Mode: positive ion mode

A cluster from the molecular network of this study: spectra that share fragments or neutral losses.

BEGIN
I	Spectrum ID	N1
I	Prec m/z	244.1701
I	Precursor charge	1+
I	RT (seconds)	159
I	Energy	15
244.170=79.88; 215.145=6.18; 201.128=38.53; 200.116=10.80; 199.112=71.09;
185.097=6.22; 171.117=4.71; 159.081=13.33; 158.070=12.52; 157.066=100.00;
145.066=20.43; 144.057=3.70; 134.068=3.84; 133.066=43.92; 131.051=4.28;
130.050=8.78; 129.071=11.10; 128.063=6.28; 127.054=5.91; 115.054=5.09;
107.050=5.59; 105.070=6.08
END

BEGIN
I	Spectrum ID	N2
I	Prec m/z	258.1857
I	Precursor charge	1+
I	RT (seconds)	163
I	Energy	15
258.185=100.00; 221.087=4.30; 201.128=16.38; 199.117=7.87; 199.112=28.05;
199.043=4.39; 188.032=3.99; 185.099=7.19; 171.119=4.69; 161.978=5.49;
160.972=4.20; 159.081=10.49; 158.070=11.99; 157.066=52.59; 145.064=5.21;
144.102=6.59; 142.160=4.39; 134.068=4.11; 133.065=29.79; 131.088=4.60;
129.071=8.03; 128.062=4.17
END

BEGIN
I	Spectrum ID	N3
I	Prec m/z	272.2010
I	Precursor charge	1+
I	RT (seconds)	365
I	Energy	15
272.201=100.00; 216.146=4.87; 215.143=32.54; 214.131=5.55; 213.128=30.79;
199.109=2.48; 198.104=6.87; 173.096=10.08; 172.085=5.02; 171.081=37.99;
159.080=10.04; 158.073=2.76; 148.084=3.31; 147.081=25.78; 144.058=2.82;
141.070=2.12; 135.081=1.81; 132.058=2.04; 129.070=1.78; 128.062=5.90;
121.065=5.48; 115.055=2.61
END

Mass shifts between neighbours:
N3 - N2: 14.015 (+CH2)
N2 - N1: 14.016 (+CH2)

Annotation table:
N3: C18H25NO, seen as [M+H]+. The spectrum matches Dextromethorphan, COc1ccc2c(c1)C13CCCCC1C(C2)N(C)CC3 (MSI level 2).
N2: Composition C17H24NO+; not identified further. Likely class: Morphinans.
N1: Peaks explained: 199.112 C14H15O+, 157.066 C11H9O+. Composition C16H22NO+; not identified further. Likely class: Morphinans. Confidence 1.00.
